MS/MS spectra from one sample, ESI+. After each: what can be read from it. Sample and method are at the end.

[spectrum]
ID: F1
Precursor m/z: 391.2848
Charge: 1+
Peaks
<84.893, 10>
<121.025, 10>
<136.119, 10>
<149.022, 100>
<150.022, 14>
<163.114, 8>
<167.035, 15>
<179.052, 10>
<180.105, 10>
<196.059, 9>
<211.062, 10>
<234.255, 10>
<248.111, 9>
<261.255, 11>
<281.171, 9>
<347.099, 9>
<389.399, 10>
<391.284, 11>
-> The ion is C24H39O4+. Confidence 0.91. Retention time: 906 s.
Peak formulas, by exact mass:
391.284 C24H39O4+ precursor
261.255 C19H33+ (C5H6O4 lost)
167.035 C8H7O4+
149.022 C8H5O3+
Structure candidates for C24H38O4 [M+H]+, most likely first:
CCCCCCC(C)OC(=O)c1ccccc1C(=O)OC(C)CCCCCC, p=0.06
2-O-octan-3-yl 1-O-octyl benzene-1,2-dicarboxylate, CCCCCCCCOC(=O)c1ccccc1C(=O)OC(CC)CCCCC, p=0.04
Dioctyl Phthalate, CCCCCCCCOC(=O)c1ccccc1C(=O)OCCCCCCCC, p=0.03
other, p=0.87

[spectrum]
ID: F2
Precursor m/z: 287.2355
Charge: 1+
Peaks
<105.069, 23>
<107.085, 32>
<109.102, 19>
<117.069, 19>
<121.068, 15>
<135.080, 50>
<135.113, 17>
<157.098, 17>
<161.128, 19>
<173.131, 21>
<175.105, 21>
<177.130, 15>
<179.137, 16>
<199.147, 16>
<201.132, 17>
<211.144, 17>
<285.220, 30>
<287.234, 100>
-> The ion is C20H31O+. Confidence 0.96. Retention time: 424 s.
Peak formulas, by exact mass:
287.234 C20H31O+ precursor
199.147 C15H19+ (C5H12O lost)
177.130 C12H17O+ (C8H14 lost)
173.131 C13H17+ (C7H14O lost)
135.080 C9H11O+ (C11H20 lost)
117.069 C9H9+ (C11H22O lost)
109.102 C8H13+ (C12H18O lost)
107.085 C8H11+ (C12H20O lost)
105.069 C8H9+ (C12H22O lost)

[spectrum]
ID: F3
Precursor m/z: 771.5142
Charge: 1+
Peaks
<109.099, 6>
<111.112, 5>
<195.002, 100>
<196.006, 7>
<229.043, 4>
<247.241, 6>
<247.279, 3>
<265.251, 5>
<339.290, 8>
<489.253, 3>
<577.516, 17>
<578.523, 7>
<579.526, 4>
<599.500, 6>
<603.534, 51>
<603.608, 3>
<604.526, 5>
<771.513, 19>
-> Likely formula C40H77O10P ([M+Na]+, ion C40H77NaO10P+). Class: Glycerophospholipids. Confidence 0.93. Retention time: 201 s.
Peak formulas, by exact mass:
771.513 C40H77NaO10P+ precursor
195.002 C3H9NaO6P+

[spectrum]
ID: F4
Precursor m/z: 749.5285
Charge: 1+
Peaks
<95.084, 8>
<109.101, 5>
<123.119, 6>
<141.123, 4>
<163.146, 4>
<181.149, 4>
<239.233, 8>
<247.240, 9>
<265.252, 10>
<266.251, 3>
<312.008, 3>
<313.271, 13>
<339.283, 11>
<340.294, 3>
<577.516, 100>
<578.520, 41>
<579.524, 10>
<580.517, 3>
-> Likely formula C40H77O10P ([M+H]+, ion C40H78O10P+). Confidence 0.94. Retention time: 421 s.
Peak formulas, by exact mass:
313.271 C19H37O3+
265.252 C18H33O+
247.240 C18H31+
109.101 C8H13+

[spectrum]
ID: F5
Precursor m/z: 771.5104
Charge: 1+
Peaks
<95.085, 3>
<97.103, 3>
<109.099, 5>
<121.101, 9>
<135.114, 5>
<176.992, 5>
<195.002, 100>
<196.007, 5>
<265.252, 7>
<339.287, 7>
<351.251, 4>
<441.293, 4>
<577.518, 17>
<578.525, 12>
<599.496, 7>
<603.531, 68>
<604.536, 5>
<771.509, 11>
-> Likely formula C40H77O10P ([M+Na]+, ion C40H77NaO10P+). Confidence 0.93. Retention time: 170 s.
Peak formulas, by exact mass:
771.509 C40H77NaO10P+ precursor
441.293 C21H46O7P+
195.002 C3H9NaO6P+
176.992 C3H7NaO5P+

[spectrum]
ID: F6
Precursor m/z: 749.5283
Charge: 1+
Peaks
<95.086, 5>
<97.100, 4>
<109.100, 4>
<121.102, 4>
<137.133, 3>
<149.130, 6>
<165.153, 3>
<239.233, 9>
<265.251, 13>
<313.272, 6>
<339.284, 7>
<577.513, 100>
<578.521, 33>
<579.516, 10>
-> Likely formula C40H77O10P ([M+H]+, ion C40H78O10P+). Confidence 0.95. Retention time: 417 s.
Peak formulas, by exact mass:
313.272 C19H37O3+
265.251 C18H33O+
109.100 C8H13+
95.086 C7H11+

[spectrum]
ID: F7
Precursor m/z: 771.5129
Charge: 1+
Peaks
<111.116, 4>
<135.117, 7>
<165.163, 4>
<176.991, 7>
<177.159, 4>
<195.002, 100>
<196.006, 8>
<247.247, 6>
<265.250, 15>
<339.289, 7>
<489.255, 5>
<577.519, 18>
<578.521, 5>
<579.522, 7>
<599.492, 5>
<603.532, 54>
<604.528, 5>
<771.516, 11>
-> Likely formula C40H77O10P ([M+Na]+, ion C40H77NaO10P+). Class: Glycerophospholipids. Confidence 0.93. Retention time: 659 s.
Peak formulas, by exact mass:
771.516 C40H77NaO10P+ precursor
489.255 C22H43NaO8P+
265.250 C16H34NaO+
176.991 C3H7NaO5P+
135.117 C10H15+
111.116 C8H15+

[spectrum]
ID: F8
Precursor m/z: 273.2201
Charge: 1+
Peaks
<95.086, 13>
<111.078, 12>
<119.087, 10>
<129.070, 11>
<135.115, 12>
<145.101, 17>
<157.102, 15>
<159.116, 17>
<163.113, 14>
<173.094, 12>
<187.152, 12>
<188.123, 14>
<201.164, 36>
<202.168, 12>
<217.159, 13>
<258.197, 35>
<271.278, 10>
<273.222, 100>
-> The ion is C19H29O+. Confidence 0.90. Retention time: 1140 s.
Peak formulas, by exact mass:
273.222 C19H29O+ precursor
217.159 C15H21O+ (C4H8 lost)
201.164 C15H21+ (C4H8O lost)
163.113 C11H15O+ (C8H14 lost)
159.116 C12H15+ (C7H14O lost)
157.102 C12H13+ (C7H16O lost)
145.101 C11H13+ (C8H16O lost)
129.070 C10H9+ (C9H20O lost)
119.087 C9H11+ (C10H18O lost)
95.086 C7H11+ (C12H18O lost)

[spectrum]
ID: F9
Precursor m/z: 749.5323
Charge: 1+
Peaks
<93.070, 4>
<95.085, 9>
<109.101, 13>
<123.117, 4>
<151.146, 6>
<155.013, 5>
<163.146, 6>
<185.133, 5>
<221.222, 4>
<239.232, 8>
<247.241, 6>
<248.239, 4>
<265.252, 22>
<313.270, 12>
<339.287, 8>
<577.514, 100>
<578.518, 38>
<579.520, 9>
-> Likely formula C40H77O10P ([M+H]+, ion C40H78O10P+). Confidence 0.93. Retention time: 659 s.
Peak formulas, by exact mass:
339.287 C21H39O3+
313.270 C19H37O3+
265.252 C18H33O+
247.241 C18H31+
185.133 C14H17+
109.101 C8H13+
95.085 C7H11+
93.070 C7H9+

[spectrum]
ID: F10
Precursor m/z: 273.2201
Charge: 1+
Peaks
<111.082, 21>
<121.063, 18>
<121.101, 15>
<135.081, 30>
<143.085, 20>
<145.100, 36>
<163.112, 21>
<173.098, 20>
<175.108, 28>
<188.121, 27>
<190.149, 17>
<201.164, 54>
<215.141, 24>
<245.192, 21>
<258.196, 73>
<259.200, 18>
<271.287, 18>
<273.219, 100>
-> The ion is C19H29O+. Confidence 0.99. Retention time: 900 s.
Peak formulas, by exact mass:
273.219 C19H29O+ precursor
245.192 C17H25O+ (C2H4 lost)
215.141 C15H19O+ (C4H10 lost)
201.164 C15H21+ (C4H8O lost)
173.098 C12H13O+ (C7H16 lost)
163.112 C11H15O+ (C8H14 lost)
145.100 C11H13+ (C8H16O lost)
143.085 C11H11+ (C8H18O lost)
135.081 C9H11O+ (C10H18 lost)
121.101 C9H13+ (C10H16O lost)
111.082 C7H11O+ (C12H18 lost)

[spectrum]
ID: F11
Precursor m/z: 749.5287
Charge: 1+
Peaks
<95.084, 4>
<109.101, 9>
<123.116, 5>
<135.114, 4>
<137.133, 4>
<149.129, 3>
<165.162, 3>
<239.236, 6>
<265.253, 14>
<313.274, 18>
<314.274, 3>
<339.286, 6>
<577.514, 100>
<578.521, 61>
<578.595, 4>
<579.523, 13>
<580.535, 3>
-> Likely formula C40H77O10P ([M+H]+, ion C40H78O10P+). Confidence 0.95. Retention time: 178 s.
Peak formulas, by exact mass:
339.286 C21H39O3+
313.274 C19H37O3+
265.253 C18H33O+
239.236 C16H31O+
137.133 C10H17+
123.116 C9H15+
109.101 C8H13+

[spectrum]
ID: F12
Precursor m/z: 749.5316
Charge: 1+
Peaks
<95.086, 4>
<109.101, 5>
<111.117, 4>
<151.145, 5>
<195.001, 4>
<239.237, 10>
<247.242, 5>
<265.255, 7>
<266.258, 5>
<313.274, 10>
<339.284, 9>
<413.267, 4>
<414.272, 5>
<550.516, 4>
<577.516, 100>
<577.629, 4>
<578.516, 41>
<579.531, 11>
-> Likely formula C40H77O10P ([M+H]+, ion C40H78O10P+). Confidence 0.94. Retention time: 660 s.
Peak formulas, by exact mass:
413.267 C19H42O7P+
313.274 C19H37O3+
265.255 C18H33O+
247.242 C18H31+
239.237 C16H31O+
111.117 C8H15+
109.101 C8H13+
95.086 C7H11+

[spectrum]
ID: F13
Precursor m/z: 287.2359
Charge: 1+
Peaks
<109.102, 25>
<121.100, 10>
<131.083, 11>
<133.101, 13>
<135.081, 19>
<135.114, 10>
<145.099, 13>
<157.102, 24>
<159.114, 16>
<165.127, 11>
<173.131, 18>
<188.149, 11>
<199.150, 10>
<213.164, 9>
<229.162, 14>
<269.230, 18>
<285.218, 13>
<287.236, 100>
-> The ion is C20H31O+. Confidence 0.99. Retention time: 1143 s.
Peak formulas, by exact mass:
287.236 C20H31O+ precursor
229.162 C16H21O+ (C4H10 lost)
213.164 C16H21+ (C4H10O lost)
199.150 C15H19+ (C5H12O lost)
173.131 C13H17+ (C7H14O lost)
165.127 C11H17O+ (C9H14 lost)
157.102 C12H13+ (C8H18O lost)
135.081 C9H11O+ (C11H20 lost)
133.101 C10H13+ (C10H18O lost)
121.100 C9H13+ (C11H18O lost)
109.102 C8H13+ (C12H18O lost)

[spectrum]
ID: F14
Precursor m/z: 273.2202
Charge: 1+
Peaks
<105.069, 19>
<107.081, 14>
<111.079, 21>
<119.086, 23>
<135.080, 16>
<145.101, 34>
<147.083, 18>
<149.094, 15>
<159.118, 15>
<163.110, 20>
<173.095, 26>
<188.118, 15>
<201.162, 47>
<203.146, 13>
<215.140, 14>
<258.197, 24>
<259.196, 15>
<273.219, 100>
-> The ion is C19H29O+. Confidence 0.95. Retention time: 421 s.
Peak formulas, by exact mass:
273.219 C19H29O+ precursor
201.162 C15H21+ (C4H8O lost)
173.095 C12H13O+ (C7H16 lost)
159.118 C12H15+ (C7H14O lost)
145.101 C11H13+ (C8H16O lost)
135.080 C9H11O+ (C10H18 lost)
119.086 C9H11+ (C10H18O lost)
111.079 C7H11O+ (C12H18 lost)
105.069 C8H9+ (C11H20O lost)

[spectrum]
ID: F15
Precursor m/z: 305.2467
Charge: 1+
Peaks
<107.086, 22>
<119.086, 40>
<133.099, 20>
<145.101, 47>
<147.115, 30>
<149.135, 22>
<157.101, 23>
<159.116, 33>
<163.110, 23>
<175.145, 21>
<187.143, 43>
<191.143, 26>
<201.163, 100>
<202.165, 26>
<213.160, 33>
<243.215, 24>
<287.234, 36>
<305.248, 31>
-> The ion is C20H33O2+. Confidence 1.00. Retention time: 880 s.
Peak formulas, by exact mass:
305.248 C20H33O2+ precursor
287.234 C20H31O+ (H2O lost)
201.163 C15H21+ (C5H12O2 lost)
191.143 C13H19O+ (C7H14O lost)
163.110 C11H15O+ (C9H18O lost)
159.116 C12H15+ (C8H18O2 lost)
157.101 C12H13+ (C8H20O2 lost)
147.115 C11H15+ (C9H18O2 lost)
145.101 C11H13+ (C9H20O2 lost)
119.086 C9H11+ (C11H22O2 lost)
107.086 C8H11+ (C12H22O2 lost)

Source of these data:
MS platform: maXis
Study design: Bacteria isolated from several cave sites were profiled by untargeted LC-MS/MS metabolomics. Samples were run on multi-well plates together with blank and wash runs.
Sample: run type: blank
Title: Cave Bacteria Metabolic Profiling
Keywords: Cave Bacteria
Repository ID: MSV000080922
